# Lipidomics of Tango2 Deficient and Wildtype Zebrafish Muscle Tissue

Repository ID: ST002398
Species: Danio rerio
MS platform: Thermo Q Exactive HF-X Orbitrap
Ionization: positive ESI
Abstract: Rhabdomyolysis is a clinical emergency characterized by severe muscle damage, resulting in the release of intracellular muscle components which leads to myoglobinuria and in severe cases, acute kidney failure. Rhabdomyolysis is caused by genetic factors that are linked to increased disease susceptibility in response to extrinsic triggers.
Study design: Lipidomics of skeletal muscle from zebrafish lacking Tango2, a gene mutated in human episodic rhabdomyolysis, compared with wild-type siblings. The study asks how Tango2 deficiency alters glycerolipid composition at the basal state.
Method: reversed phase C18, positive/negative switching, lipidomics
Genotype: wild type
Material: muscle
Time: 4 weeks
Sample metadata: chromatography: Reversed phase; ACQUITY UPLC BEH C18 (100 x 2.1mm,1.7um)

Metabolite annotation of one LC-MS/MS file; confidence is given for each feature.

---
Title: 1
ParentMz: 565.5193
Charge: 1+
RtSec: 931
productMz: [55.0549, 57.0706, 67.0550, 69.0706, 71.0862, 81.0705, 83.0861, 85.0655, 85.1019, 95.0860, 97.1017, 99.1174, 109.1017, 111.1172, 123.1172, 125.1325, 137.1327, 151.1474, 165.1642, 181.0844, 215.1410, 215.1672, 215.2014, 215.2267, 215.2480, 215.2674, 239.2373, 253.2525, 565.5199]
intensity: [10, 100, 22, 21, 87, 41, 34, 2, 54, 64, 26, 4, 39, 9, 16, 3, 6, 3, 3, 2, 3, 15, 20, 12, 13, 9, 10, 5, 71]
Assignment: The ion is C36H69O4+. Class: Glycerolipids. Confidence 0.93.
Fragment ions: 565.5199 C36H69O4+ (precursor) | 239.2373 C16H31O+ | 215.2014 C13H27O2+ | 137.1327 C10H17+ | 123.1172 C9H15+ | 111.1172 C8H15+ | 109.1017 C8H13+ | 99.1174 C7H15+ | 97.1017 C7H13+ | 95.0860 C7H11+ | 85.1019 C6H13+ | 83.0861 C6H11+ | 81.0705 C6H9+ | 71.0862 C5H11+ | 69.0706 C5H9+ | 67.0550 C5H7+ | 57.0706 C4H9+ | 55.0549 C4H7+

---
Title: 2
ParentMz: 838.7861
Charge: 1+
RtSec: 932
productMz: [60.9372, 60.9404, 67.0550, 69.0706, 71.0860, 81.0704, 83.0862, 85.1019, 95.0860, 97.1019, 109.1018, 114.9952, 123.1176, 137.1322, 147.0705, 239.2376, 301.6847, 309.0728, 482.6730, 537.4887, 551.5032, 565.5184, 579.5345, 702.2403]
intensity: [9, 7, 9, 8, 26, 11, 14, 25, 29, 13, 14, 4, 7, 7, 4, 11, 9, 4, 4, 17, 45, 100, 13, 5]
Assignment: [M+NH4]+ of TG 49:0, C52H100O6 (rule-based lipid annotation).
Fragment ions: 537.4887 C34H65O4+ | 239.2376 C16H31O+ | 137.1322 C10H17+ | 123.1176 C9H15+ | 109.1018 C8H13+ | 97.1019 C7H13+ | 95.0860 C7H11+ | 85.1019 C6H13+ | 83.0862 C6H11+ | 81.0704 C6H9+ | 71.0860 C5H11+ | 69.0706 C5H9+ | 67.0550 C5H7+

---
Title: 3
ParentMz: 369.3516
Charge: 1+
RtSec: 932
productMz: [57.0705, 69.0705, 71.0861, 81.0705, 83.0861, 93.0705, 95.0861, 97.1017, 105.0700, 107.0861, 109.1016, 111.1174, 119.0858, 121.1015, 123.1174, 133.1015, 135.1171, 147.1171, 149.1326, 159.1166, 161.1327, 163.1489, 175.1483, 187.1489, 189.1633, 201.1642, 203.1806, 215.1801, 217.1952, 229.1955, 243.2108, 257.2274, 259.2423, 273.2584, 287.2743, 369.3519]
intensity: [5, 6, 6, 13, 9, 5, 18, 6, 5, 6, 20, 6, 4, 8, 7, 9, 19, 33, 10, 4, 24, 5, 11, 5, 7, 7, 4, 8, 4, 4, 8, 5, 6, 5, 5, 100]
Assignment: The ion is C27H45+. Class: Steroids and steroid derivatives. Confidence 1.00.
Fragment ions: 369.3519 C27H45+ (precursor) | 287.2743 C21H35+ (loss of C6H10) | 273.2584 C20H33+ (loss of C7H12) | 259.2423 C19H31+ | 257.2274 C19H29+ | 243.2108 C18H27+ | 229.1955 C17H25+ | 217.1952 C16H25+ | 215.1801 C16H23+ | 203.1806 C15H23+ | 201.1642 C15H21+ | 187.1489 C14H19+ | 175.1483 C13H19+ | 163.1489 C12H19+ | 161.1327 C12H17+ | 159.1166 C12H15+ | 149.1326 C11H17+ | 147.1171 C11H15+ | 135.1171 C10H15+ | 133.1015 C10H13+ | 123.1174 C9H15+ | 121.1015 C9H13+ | 119.0858 C9H11+ | 111.1174 C8H15+ | 109.1016 C8H13+ | 107.0861 C8H11+ | 105.0700 C8H9+ | 97.1017 C7H13+ | 95.0861 C7H11+ | 93.0705 C7H9+ | 83.0861 C6H11+ | 81.0705 C6H9+ | 71.0861 C5H11+ | 69.0705 C5H9+ | 57.0705 C4H9+

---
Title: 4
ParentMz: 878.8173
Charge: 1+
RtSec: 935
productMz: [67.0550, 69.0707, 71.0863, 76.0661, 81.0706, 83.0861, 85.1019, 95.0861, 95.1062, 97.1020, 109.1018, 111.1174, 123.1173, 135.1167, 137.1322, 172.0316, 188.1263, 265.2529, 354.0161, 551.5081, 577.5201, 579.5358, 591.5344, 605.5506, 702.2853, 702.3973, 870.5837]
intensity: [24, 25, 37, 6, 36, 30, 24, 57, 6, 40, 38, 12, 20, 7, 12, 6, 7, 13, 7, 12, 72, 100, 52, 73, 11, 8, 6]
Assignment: Level 3: TG 52:1 | C55H104O6 | [M+NH4]+.
Fragment ions: 579.5358 C37H71O4+ | 577.5201 C37H69O4+ | 265.2529 C18H33O+ | 137.1322 C10H17+ | 135.1167 C10H15+ | 123.1173 C9H15+ | 111.1174 C8H15+ | 109.1018 C8H13+ | 97.1020 C7H13+ | 95.0861 C7H11+ | 85.1019 C6H13+ | 83.0861 C6H11+ | 81.0706 C6H9+ | 71.0863 C5H11+ | 69.0707 C5H9+ | 67.0550 C5H7+

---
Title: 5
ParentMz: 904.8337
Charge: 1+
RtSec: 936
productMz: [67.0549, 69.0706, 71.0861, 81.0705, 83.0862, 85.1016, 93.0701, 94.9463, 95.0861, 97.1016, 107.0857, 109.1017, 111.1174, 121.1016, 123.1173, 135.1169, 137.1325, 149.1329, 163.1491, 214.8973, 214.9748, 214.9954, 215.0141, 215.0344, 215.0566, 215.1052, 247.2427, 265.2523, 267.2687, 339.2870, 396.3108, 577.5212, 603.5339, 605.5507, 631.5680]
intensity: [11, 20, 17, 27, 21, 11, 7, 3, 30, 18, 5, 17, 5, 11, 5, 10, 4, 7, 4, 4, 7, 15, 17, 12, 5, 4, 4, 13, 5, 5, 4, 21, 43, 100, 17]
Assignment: triacylglycerol; TG 54:2; C57H106O6; [M+NH4]+.
Fragment ions: 631.5680 C41H75O4+ | 577.5212 C37H69O4+ | 267.2687 C18H35O+ | 247.2427 C18H31+ | 215.0566 C9H11O6+ | 163.1491 C12H19+ | 149.1329 C11H17+ | 135.1169 C10H15+ | 123.1173 C9H15+ | 121.1016 C9H13+ | 111.1174 C8H15+ | 109.1017 C8H13+ | 107.0857 C8H11+ | 97.1016 C7H13+ | 95.0861 C7H11+ | 93.0701 C7H9+ | 85.1016 C6H13+ | 83.0862 C6H11+ | 81.0705 C6H9+ | 71.0861 C5H11+ | 69.0706 C5H9+ | 67.0549 C5H7+

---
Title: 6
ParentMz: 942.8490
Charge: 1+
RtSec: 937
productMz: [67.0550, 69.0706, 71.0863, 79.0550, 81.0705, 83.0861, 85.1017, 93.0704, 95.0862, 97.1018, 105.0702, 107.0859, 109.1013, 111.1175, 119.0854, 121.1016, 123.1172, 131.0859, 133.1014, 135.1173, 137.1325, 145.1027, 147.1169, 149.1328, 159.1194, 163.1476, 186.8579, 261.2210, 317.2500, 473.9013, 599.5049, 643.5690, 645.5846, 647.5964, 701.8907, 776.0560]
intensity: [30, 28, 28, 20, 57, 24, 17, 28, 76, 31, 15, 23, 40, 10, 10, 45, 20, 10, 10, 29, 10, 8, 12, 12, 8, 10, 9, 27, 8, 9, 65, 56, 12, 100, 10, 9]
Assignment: Level 3: TG 57:4 | C60H108O6 | [M+NH4]+.
Fragment ions: 645.5846 C42H77O4+ | 643.5690 C42H75O4+ | 599.5049 C39H67O4+ | 317.2500 C21H33O2+ | 149.1328 C11H17+ | 147.1169 C11H15+ | 145.1027 C11H13+ | 137.1325 C10H17+ | 135.1173 C10H15+ | 133.1014 C10H13+ | 131.0859 C10H11+ | 123.1172 C9H15+ | 121.1016 C9H13+ | 119.0854 C9H11+ | 111.1175 C8H15+ | 109.1013 C8H13+ | 107.0859 C8H11+ | 105.0702 C8H9+ | 97.1018 C7H13+ | 95.0862 C7H11+ | 93.0704 C7H9+ | 85.1017 C6H13+ | 83.0861 C6H11+ | 81.0705 C6H9+ | 79.0550 C6H7+ | 71.0863 C5H11+ | 69.0706 C5H9+ | 67.0550 C5H7+

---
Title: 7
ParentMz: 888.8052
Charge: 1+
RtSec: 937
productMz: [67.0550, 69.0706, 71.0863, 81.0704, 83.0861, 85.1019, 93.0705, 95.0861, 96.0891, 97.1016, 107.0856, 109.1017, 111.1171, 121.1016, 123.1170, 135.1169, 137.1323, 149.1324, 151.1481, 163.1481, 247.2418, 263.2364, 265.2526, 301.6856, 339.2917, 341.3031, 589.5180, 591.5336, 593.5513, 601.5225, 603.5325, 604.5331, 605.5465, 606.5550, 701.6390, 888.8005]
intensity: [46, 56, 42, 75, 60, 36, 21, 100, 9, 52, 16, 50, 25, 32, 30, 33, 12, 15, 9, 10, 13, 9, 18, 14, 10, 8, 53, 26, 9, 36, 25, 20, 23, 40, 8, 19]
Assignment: Lipid: TG 53:3 (C56H102O6, [M+NH4]+).
Fragment ions: 888.8005 C56H106NO6+ (precursor) | 604.5331 C38H70NO4+ | 601.5225 C39H69O4+ | 593.5513 C38H73O4+ | 339.2917 C21H39O3+ | 163.1481 C12H19+ | 151.1481 C11H19+ | 149.1324 C11H17+ | 137.1323 C10H17+ | 135.1169 C10H15+ | 123.1170 C9H15+ | 121.1016 C9H13+ | 111.1171 C8H15+ | 109.1017 C8H13+ | 107.0856 C8H11+ | 97.1016 C7H13+ | 95.0861 C7H11+ | 93.0705 C7H9+ | 85.1019 C6H13+ | 83.0861 C6H11+ | 81.0704 C6H9+ | 71.0863 C5H11+ | 69.0706 C5H9+ | 67.0550 C5H7+

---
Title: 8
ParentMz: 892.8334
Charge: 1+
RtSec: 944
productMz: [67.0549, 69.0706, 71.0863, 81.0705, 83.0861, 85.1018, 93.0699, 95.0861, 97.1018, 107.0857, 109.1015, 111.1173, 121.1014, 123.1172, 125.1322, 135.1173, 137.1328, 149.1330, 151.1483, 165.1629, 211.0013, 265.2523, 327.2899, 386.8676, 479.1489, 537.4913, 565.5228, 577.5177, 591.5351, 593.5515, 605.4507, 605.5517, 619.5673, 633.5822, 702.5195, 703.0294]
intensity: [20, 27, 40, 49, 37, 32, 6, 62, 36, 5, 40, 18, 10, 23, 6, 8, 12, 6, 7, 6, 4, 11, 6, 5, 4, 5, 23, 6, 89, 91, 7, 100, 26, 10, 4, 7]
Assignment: triacylglycerol; TG 53:1; C56H106O6; [M+NH4]+.
Fragment ions: 619.5673 C40H75O4+ | 605.5517 C39H73O4+ | 593.5515 C38H73O4+ | 565.5228 C36H69O4+ | 537.4913 C34H65O4+ | 327.2899 C20H39O3+ | 151.1483 C11H19+ | 149.1330 C11H17+ | 137.1328 C10H17+ | 135.1173 C10H15+ | 125.1322 C9H17+ | 123.1172 C9H15+ | 121.1014 C9H13+ | 111.1173 C8H15+ | 109.1015 C8H13+ | 107.0857 C8H11+ | 97.1018 C7H13+ | 95.0861 C7H11+ | 93.0699 C7H9+ | 85.1018 C6H13+ | 83.0861 C6H11+ | 81.0705 C6H9+ | 71.0863 C5H11+ | 69.0706 C5H9+ | 67.0549 C5H7+

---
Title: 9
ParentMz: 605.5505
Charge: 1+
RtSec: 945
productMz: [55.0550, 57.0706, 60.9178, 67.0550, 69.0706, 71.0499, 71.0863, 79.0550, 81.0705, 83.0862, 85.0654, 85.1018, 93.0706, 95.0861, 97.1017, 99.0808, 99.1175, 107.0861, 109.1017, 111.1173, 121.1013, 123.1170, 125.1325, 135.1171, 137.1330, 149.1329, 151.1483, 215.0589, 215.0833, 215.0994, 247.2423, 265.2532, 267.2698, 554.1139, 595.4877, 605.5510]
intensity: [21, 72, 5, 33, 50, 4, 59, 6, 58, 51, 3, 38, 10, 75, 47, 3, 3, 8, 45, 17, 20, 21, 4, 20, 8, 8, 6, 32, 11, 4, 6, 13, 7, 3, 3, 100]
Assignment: The ion is C39H73O4+. Confidence 1.00. Possibly an in-source product of 8.
Fragment ions: 605.5510 C39H73O4+ (precursor) | 267.2698 C18H35O+ | 265.2532 C18H33O+ | 247.2423 C18H31+ | 151.1483 C11H19+ | 149.1329 C11H17+ | 137.1330 C10H17+ | 135.1171 C10H15+ | 125.1325 C9H17+ | 123.1170 C9H15+ | 121.1013 C9H13+ | 111.1173 C8H15+ | 109.1017 C8H13+ | 107.0861 C8H11+ | 99.1175 C7H15+ | 99.0808 C6H11O+ | 97.1017 C7H13+ | 95.0861 C7H11+ | 93.0706 C7H9+ | 85.1018 C6H13+ | 83.0862 C6H11+ | 81.0705 C6H9+ | 79.0550 C6H7+ | 71.0863 C5H11+ | 71.0499 C4H7O+ | 69.0706 C5H9+ | 67.0550 C5H7+ | 57.0706 C4H9+ | 55.0550 C4H7+

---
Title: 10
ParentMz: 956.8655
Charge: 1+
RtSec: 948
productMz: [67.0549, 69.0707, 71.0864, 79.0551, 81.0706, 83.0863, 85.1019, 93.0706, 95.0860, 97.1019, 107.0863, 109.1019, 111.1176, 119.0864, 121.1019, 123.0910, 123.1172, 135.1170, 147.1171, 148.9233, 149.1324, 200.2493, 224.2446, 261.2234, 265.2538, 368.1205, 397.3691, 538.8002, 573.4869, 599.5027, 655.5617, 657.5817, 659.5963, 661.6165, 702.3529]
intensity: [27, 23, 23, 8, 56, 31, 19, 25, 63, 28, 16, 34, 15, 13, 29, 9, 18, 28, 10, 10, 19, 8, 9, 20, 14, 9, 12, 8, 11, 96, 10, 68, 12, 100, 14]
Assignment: [M+NH4]+ of TG 58:4, C61H110O6 (rule-based lipid annotation). Only the total of carbons and double bonds is known.
Fragment ions: 661.6165 C43H81O4+ | 397.3691 C25H49O3+ | 265.2538 C18H33O+ | 261.2234 C18H29O+ | 149.1324 C11H17+ | 147.1171 C11H15+ | 135.1170 C10H15+ | 123.1172 C9H15+ | 121.1019 C9H13+ | 119.0864 C9H11+ | 111.1176 C8H15+ | 109.1019 C8H13+ | 107.0863 C8H11+ | 97.1019 C7H13+ | 95.0860 C7H11+ | 93.0706 C7H9+ | 85.1019 C6H13+ | 83.0863 C6H11+ | 81.0706 C6H9+ | 79.0551 C6H7+ | 71.0864 C5H11+ | 69.0707 C5H9+ | 67.0549 C5H7+

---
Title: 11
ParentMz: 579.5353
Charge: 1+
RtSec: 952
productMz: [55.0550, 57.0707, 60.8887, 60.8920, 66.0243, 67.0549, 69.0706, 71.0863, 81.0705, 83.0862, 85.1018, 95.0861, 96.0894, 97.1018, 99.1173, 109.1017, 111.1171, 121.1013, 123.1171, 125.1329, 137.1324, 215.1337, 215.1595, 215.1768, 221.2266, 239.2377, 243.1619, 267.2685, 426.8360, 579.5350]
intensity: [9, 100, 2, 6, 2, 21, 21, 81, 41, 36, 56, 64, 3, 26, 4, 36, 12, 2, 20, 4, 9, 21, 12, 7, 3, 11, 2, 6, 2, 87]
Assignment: The ion is C37H71O4+. Confidence 1.00.
Fragment ions: 579.5350 C37H71O4+ (precursor) | 267.2685 C18H35O+ | 239.2377 C16H31O+ | 137.1324 C10H17+ | 123.1171 C9H15+ | 111.1171 C8H15+ | 109.1017 C8H13+ | 99.1173 C7H15+ | 97.1018 C7H13+ | 95.0861 C7H11+ | 85.1018 C6H13+ | 83.0862 C6H11+ | 81.0705 C6H9+ | 71.0863 C5H11+ | 69.0706 C5H9+ | 67.0549 C5H7+ | 57.0707 C4H9+ | 55.0550 C4H7+

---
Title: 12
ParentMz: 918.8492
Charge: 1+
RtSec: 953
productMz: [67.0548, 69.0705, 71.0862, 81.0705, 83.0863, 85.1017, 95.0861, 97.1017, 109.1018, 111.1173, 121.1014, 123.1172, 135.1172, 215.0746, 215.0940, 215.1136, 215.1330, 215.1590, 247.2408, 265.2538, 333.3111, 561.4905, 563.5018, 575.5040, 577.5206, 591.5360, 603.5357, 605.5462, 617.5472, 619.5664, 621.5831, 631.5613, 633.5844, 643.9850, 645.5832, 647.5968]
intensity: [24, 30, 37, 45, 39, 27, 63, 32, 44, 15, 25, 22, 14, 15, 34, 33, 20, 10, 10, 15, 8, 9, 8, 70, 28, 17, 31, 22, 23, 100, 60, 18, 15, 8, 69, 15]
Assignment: [M+NH4]+ of TG 55:2, C58H108O6 (rule-based lipid annotation).
Fragment ions: 645.5832 C42H77O4+ | 633.5844 C41H77O4+ | 621.5831 C40H77O4+ | 603.5357 C39H71O4+ | 591.5360 C38H71O4+ | 577.5206 C37H69O4+ | 575.5040 C37H67O4+ | 561.4905 C36H65O4+ | 265.2538 C18H33O+ | 135.1172 C10H15+ | 123.1172 C9H15+ | 121.1014 C9H13+ | 111.1173 C8H15+ | 109.1018 C8H13+ | 97.1017 C7H13+ | 95.0861 C7H11+ | 85.1017 C6H13+ | 83.0863 C6H11+ | 81.0705 C6H9+ | 71.0862 C5H11+ | 69.0705 C5H9+ | 67.0548 C5H7+

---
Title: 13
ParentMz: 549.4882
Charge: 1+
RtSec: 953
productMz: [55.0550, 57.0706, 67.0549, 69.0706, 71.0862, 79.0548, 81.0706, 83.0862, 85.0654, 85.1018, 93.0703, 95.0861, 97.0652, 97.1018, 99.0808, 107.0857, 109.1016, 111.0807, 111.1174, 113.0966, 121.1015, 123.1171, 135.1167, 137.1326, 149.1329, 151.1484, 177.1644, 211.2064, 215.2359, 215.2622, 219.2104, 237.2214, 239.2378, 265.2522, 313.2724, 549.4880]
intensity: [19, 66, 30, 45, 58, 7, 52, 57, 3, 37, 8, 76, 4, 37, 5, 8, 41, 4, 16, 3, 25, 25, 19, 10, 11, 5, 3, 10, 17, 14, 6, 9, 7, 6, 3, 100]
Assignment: Ion C35H65O4+, likely [M+H-H2O]+ of C35H66O5; structure open. Confidence 0.96.
Fragment ions: 549.4880 C35H65O4+ (precursor) | 239.2378 C16H31O+ | 237.2214 C16H29O+ | 211.2064 C14H27O+ | 151.1484 C11H19+ | 149.1329 C11H17+ | 137.1326 C10H17+ | 135.1167 C10H15+ | 123.1171 C9H15+ | 121.1015 C9H13+ | 111.1174 C8H15+ | 111.0807 C7H11O+ | 109.1016 C8H13+ | 107.0857 C8H11+ | 99.0808 C6H11O+ | 97.1018 C7H13+ | 97.0652 C6H9O+ | 95.0861 C7H11+ | 93.0703 C7H9+ | 85.1018 C6H13+ | 85.0654 C5H9O+ | 83.0862 C6H11+ | 81.0706 C6H9+ | 79.0548 C6H7+ | 71.0862 C5H11+ | 69.0706 C5H9+ | 67.0549 C5H7+ | 57.0706 C4H9+ | 55.0550 C4H7+

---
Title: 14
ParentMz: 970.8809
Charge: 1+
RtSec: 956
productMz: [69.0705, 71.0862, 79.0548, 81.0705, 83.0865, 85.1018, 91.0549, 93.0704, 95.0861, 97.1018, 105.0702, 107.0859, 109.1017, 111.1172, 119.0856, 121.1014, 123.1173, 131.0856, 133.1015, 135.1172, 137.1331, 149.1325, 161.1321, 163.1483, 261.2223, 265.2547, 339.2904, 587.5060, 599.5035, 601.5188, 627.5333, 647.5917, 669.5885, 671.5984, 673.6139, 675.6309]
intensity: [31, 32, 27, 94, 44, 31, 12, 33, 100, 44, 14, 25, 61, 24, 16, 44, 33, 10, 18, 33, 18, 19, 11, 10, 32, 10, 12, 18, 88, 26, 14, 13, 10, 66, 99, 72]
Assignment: Level 3: TG 59:4 | C62H112O6 | [M+NH4]+.
Fragment ions: 675.6309 C44H83O4+ | 673.6139 C44H81O4+ | 671.5984 C44H79O4+ | 587.5060 C38H67O4+ | 339.2904 C21H39O3+ | 265.2547 C18H33O+ | 261.2223 C18H29O+ | 163.1483 C12H19+ | 149.1325 C11H17+ | 137.1331 C10H17+ | 135.1172 C10H15+ | 133.1015 C10H13+ | 131.0856 C10H11+ | 123.1173 C9H15+ | 121.1014 C9H13+ | 119.0856 C9H11+ | 111.1172 C8H15+ | 109.1017 C8H13+ | 107.0859 C8H11+ | 105.0702 C8H9+ | 97.1018 C7H13+ | 95.0861 C7H11+ | 93.0704 C7H9+ | 91.0549 C7H7+ | 85.1018 C6H13+ | 83.0865 C6H11+ | 81.0705 C6H9+ | 79.0548 C6H7+ | 71.0862 C5H11+ | 69.0705 C5H9+

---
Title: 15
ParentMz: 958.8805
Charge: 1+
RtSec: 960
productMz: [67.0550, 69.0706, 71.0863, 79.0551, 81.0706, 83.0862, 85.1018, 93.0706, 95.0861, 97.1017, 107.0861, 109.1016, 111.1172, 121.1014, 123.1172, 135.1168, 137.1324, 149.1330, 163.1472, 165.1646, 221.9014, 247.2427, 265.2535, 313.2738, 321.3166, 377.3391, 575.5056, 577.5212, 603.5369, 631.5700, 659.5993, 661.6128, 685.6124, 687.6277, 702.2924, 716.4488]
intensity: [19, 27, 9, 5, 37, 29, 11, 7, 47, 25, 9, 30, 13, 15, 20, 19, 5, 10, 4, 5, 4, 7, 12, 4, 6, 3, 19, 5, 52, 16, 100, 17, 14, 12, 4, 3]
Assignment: Lipid: TG 58:3 (C61H112O6, [M+NH4]+).
Fragment ions: 659.5993 C43H79O4+ | 631.5700 C41H75O4+ | 603.5369 C39H71O4+ | 577.5212 C37H69O4+ | 575.5056 C37H67O4+ | 321.3166 C22H41O+ | 265.2535 C18H33O+ | 247.2427 C18H31+ | 165.1646 C12H21+ | 149.1330 C11H17+ | 137.1324 C10H17+ | 135.1168 C10H15+ | 123.1172 C9H15+ | 121.1014 C9H13+ | 111.1172 C8H15+ | 109.1016 C8H13+ | 107.0861 C8H11+ | 97.1017 C7H13+ | 95.0861 C7H11+ | 93.0706 C7H9+ | 85.1018 C6H13+ | 83.0862 C6H11+ | 81.0706 C6H9+ | 79.0551 C6H7+ | 71.0863 C5H11+ | 69.0706 C5H9+ | 67.0550 C5H7+

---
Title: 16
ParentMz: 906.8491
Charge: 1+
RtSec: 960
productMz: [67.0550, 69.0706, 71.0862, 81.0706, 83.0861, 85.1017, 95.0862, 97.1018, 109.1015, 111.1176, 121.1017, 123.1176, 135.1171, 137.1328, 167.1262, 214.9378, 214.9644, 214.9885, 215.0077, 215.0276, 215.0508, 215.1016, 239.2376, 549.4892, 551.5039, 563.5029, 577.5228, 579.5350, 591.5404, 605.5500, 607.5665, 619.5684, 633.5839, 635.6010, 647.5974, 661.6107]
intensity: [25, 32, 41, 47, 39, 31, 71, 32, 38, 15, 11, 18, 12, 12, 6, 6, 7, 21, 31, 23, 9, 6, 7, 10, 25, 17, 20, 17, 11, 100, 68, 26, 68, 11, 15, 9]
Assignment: [M+NH4]+ of TG 54:1, C57H108O6 (rule-based lipid annotation). Sum composition; the individual chains are not resolved.
Fragment ions: 635.6010 C41H79O4+ | 633.5839 C41H77O4+ | 619.5684 C40H75O4+ | 607.5665 C39H75O4+ | 577.5228 C37H69O4+ | 551.5039 C35H67O4+ | 549.4892 C35H65O4+ | 239.2376 C16H31O+ | 137.1328 C10H17+ | 135.1171 C10H15+ | 123.1176 C9H15+ | 121.1017 C9H13+ | 111.1176 C8H15+ | 109.1015 C8H13+ | 97.1018 C7H13+ | 95.0862 C7H11+ | 85.1017 C6H13+ | 83.0861 C6H11+ | 81.0706 C6H9+ | 71.0862 C5H11+ | 69.0706 C5H9+ | 67.0550 C5H7+

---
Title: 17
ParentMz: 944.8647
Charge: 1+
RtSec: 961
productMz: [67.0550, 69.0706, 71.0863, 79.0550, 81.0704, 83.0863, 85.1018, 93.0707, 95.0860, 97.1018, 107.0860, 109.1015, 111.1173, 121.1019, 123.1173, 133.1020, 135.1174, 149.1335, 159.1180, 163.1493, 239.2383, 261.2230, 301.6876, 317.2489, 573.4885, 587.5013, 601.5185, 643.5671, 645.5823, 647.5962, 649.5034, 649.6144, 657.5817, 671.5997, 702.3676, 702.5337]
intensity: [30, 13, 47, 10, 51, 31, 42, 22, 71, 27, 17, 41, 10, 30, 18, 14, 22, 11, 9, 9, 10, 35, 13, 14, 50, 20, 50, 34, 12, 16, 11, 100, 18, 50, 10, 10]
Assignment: [M+NH4]+ of TG 57:3, C60H110O6 (rule-based lipid annotation).
Fragment ions: 671.5997 C44H79O4+ | 649.6144 C42H81O4+ | 645.5823 C42H77O4+ | 643.5671 C42H75O4+ | 573.4885 C37H65O4+ | 317.2489 C21H33O2+ | 261.2230 C18H29O+ | 239.2383 C16H31O+ | 163.1493 C12H19+ | 159.1180 C12H15+ | 149.1335 C11H17+ | 135.1174 C10H15+ | 133.1020 C10H13+ | 123.1173 C9H15+ | 121.1019 C9H13+ | 111.1173 C8H15+ | 109.1015 C8H13+ | 107.0860 C8H11+ | 97.1018 C7H13+ | 95.0860 C7H11+ | 93.0707 C7H9+ | 85.1018 C6H13+ | 83.0863 C6H11+ | 81.0704 C6H9+ | 79.0550 C6H7+ | 71.0863 C5H11+ | 69.0706 C5H9+ | 67.0550 C5H7+

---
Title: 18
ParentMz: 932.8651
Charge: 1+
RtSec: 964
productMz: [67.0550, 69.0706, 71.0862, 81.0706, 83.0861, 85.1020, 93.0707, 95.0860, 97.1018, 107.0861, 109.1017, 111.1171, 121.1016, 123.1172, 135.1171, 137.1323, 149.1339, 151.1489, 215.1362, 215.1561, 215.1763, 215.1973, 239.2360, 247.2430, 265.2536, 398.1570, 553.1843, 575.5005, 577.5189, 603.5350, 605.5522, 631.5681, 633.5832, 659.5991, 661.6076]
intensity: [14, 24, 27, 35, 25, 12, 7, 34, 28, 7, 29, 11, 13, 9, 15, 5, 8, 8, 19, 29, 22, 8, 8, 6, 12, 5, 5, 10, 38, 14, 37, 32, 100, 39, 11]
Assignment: Lipid: TG 56:2 (C59H110O6, [M+NH4]+).
Fragment ions: 659.5991 C43H79O4+ | 633.5832 C41H77O4+ | 631.5681 C41H75O4+ | 605.5522 C39H73O4+ | 265.2536 C18H33O+ | 247.2430 C18H31+ | 151.1489 C11H19+ | 149.1339 C11H17+ | 137.1323 C10H17+ | 135.1171 C10H15+ | 123.1172 C9H15+ | 121.1016 C9H13+ | 111.1171 C8H15+ | 109.1017 C8H13+ | 107.0861 C8H11+ | 97.1018 C7H13+ | 95.0860 C7H11+ | 93.0707 C7H9+ | 85.1020 C6H13+ | 83.0861 C6H11+ | 81.0706 C6H9+ | 71.0862 C5H11+ | 69.0706 C5H9+ | 67.0550 C5H7+
